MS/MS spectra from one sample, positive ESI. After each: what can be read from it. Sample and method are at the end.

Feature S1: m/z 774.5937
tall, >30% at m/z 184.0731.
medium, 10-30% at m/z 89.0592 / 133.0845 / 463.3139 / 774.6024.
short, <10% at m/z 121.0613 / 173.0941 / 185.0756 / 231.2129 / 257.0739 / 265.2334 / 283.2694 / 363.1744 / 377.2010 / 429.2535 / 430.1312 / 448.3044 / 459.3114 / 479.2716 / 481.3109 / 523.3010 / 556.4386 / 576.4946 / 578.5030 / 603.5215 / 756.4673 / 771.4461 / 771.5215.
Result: Fragments are those of a phosphatidylcholine. Mass fits PC 35:1, C43H84NO8P, as [M+H]+. RT 8.6 min.
Peak formulas, by exact mass: 184.0731 C5H15NO4P+; 774.6024 C43H85NO8P+ (precursor)

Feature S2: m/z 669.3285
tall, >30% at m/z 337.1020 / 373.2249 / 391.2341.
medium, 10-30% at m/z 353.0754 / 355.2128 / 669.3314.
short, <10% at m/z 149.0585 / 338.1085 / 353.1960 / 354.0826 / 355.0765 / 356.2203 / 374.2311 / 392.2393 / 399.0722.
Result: Formula only (level 4): C36H41FN8O4, [M+H]+. RT 6.5 min.
Peak formulas, by exact mass: 338.1085 C22H13FN3+; 355.0765 C23H12FO3+; 669.3314 C36H42FN8O4+ (precursor)

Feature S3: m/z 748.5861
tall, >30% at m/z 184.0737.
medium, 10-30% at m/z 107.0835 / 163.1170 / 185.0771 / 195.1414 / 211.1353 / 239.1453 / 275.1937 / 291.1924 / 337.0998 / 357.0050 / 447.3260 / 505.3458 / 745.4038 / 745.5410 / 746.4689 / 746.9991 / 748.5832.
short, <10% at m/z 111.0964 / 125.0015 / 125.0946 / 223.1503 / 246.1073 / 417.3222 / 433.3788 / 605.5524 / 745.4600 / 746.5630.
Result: PC 33:0, C41H82NO8P, [M+H]+; phosphatidylcholine by its class-specific fragments. RT 9.4 min.
Peak formulas, by exact mass: 184.0737 C5H15NO4P+; 211.1353 C15H17N+•; 433.3788 C25H54O3P+; 748.5832 C41H83NO8P+ (precursor)

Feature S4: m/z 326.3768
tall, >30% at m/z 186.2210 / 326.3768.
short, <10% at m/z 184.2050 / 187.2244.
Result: Didecyl-dimethylammonium, CCCCCCCCCC[N+](C)(C)CCCCCCCCCC or a close isomer (C22H48N, [M]+). Confidence 0.96. RT 7.7 min.
Peak formulas, by exact mass: 184.2050 C12H26N+; 186.2210 C12H28N+; 326.3768 C22H48N+ (precursor)
Ranked candidates for C22H48N [M]+: Didecyl-dimethylammonium, CCCCCCCCCC[N+](C)(C)CCCCCCCCCC: 0.96; something else: 0.04

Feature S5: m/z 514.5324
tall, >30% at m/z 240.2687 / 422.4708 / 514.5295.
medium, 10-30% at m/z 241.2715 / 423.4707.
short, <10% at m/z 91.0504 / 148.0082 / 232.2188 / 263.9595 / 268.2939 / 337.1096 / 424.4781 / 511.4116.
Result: Ion formula C36H68N+; adduct and structure open. Confidence 0.93. RT 12.2 min.
Peak formulas, by exact mass: 240.2687 C16H34N+; 422.4708 C29H60N+; 514.5295 C36H68N+ (precursor)
Ranked candidates for C36H68N [M]+: benzyl-methyl-di(tetradecyl)azanium, CCCCCCCCCCCCCC[N+](C)(CCCCCCCCCCCCCC)Cc1ccccc1: 0.30; something else: 0.70

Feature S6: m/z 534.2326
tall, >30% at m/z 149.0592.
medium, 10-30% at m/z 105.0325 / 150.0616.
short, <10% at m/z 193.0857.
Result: Likely formula C27H32O10 ([M+NH4]+, ion C27H36NO10+). Likely class: Benzene and substituted derivatives. Confidence 0.95. RT 6.7 min.
Peak formulas, by exact mass: 105.0325 C7H5O+; 149.0592 C9H9O2+; 193.0857 C11H13O3+
Ranked candidates for C27H32O10 [M+NH4]+: O=C(CCCC(=O)OCCOCCOC(=O)c1ccccc1)OCCOCCOC(=O)c1ccccc1 (in silico): 0.20; something else: 0.80

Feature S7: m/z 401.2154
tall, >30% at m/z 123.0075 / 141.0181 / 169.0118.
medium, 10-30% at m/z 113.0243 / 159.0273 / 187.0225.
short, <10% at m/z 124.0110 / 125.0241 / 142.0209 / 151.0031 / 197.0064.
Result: Likely formula C20H32O8 ([M+H]+, ion C20H33O8+). Confidence 0.91. RT 7.3 min.
Peak formulas, by exact mass: 141.0181 C6H5O4+; 169.0118 C7H5O5+; 187.0225 C7H7O6+

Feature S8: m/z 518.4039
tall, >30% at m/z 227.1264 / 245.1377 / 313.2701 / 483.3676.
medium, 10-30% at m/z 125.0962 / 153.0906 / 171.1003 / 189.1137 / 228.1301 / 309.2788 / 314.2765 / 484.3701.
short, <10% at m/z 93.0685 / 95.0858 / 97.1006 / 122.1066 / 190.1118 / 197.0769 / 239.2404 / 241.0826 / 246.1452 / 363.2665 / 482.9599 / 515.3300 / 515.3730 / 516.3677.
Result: Ion formula C28H56NO7+; adduct and structure open. Likely class: Glycerolipids. Confidence 1.00. RT 9.1 min.
Peak formulas, by exact mass: 95.0858 C7H11+; 97.1006 C7H13+; 125.0962 C8H13O+; 153.0906 C9H13O2+; 171.1003 C9H15O3+; 189.1137 C12H15NO+•; 227.1264 C12H19O4+; 245.1377 C12H21O5+; 309.2788 C20H37O2+; 483.3676 C28H51O6+

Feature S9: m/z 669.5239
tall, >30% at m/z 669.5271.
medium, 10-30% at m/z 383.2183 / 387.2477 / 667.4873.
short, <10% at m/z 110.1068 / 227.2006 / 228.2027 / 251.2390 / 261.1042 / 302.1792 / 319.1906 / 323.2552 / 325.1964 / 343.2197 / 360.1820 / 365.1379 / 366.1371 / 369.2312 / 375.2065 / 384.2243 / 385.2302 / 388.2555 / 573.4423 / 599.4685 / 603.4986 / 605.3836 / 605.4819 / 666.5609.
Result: Unassigned. RT 11.4 min.

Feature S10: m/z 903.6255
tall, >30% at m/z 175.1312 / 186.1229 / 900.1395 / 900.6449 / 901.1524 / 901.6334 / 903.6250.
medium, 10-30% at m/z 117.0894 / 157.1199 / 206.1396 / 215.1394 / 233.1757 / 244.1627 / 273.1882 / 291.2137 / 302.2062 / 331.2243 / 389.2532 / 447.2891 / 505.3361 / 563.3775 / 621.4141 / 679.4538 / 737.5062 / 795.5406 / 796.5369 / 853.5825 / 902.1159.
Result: Unassigned. RT 10.9 min.

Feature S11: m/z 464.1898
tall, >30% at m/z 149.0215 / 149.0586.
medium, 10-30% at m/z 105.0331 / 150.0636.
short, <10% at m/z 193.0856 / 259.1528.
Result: Likely formula C23H26O9 ([M+NH4]+, ion C23H30NO9+). Confidence 0.91. RT 5.4 min.
Peak formulas, by exact mass: 105.0331 C7H5O+; 149.0586 C9H9O2+; 193.0856 C11H13O3+; 259.1528 C13H23O5+
Ranked candidates for C23H26O9 [M+NH4]+: O=C(OCCOCCOC(=O)c1ccccc1C(=O)OCCOCCO)c1ccccc1 (in silico): 0.08; O=C(OCCOCCOCCOCCOC(=O)c1ccccc1C(=O)O)c1ccccc1 (in silico): 0.08; something else: 0.84

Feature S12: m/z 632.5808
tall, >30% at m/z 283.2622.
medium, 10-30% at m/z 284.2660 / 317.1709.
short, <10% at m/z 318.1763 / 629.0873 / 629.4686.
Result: Likely formula C37H74O6 ([M+NH4]+, ion C37H78NO6+). Confidence 0.97. RT 11.6 min.
Peak formulas, by exact mass: 283.2622 C18H35O2+
Ranked candidates for C37H74O6 [M+NH4]+: CCCCCCCCCCCCCCCC(=O)OCCOCCOCCOCCOCCCCCCCCCCCCC: 0.50; something else: 0.50

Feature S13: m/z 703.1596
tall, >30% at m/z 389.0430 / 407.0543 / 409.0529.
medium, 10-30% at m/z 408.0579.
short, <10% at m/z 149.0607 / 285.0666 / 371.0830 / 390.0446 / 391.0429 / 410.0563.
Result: Level 4: C28H32FN2O18+. RT 6.4 min.
Peak formulas, by exact mass: 149.0607 C6H10FO3+; 285.0666 C15H10FN2O3+; 391.0429 C18H12FO9+; 407.0543 C13H15N2O13+; 409.0529 C13H14FN2O12+

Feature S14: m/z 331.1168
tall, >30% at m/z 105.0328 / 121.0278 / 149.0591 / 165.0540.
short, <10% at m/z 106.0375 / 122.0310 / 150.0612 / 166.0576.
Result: Likely formula C18H18O6 ([M+H]+, ion C18H19O6+). Confidence 0.98. RT 5.5 min.
Peak formulas, by exact mass: 105.0328 C7H5O+; 121.0278 C7H5O2+; 149.0591 C9H9O2+; 165.0540 C9H9O3+
Ranked candidates for C18H18O6 [M+H]+: O=C(OCCOCCOC(=O)c1ccc(O)cc1)c1ccccc1 (in silico): 0.17; O=C(OCCOCCOC(=O)c1ccccc1O)c1ccccc1 (in silico): 0.06; something else: 0.77

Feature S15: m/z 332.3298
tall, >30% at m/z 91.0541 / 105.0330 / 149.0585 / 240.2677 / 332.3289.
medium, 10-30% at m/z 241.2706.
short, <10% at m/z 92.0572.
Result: Ion formula C23H42N+; adduct and structure open. Likely class: Benzene and substituted derivatives. Confidence 1.00. RT 7.4 min.
Peak formulas, by exact mass: 91.0541 C7H7+; 240.2677 C16H34N+; 332.3289 C23H42N+ (precursor)

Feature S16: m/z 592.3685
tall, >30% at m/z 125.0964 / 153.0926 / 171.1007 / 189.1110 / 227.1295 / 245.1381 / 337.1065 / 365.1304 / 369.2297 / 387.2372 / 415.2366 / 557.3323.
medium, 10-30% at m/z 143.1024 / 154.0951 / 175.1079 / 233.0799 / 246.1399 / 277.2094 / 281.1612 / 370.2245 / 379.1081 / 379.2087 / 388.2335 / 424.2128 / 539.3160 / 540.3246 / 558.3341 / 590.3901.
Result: Ion formula C29H54NO11+; adduct and structure open. Confidence 0.94. RT 6.0 min.
Peak formulas, by exact mass: 125.0964 C8H13O+; 171.1007 C9H15O3+; 189.1110 C9H17O4+; 227.1295 C15H17NO+•; 233.0799 C13H13O4+; 245.1381 C12H21O5+; 281.1612 C15H23NO4+•; 365.1304 C14H23NO10+•; 387.2372 C20H35O7+; 388.2335 C19H34NO7+; 557.3323 C29H49O10+

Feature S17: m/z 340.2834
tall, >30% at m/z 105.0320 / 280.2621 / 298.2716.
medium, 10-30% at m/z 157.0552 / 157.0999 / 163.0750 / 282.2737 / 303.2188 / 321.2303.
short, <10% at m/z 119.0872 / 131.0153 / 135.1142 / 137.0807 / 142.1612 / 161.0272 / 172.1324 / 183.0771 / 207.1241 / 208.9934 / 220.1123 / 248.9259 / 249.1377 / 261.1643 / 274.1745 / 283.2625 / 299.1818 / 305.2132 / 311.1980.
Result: Ion formula C20H38NO3+; adduct and structure open. Confidence 0.99. RT 7.9 min.
Peak formulas, by exact mass: 157.0999 C12H13+; 163.0750 C10H11O2+; 172.1324 C9H18NO2+; 280.2621 C18H34NO+; 283.2625 C18H35O2+; 298.2716 C18H36NO2+

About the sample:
Sample origin: Homo sapiens
Instrument: maXis
Study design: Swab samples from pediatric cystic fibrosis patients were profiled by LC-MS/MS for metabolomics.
Clinical group: pediatric cystic fibrosis
Method: maXis LC-MS/MS
Study: Pediatric CF samples
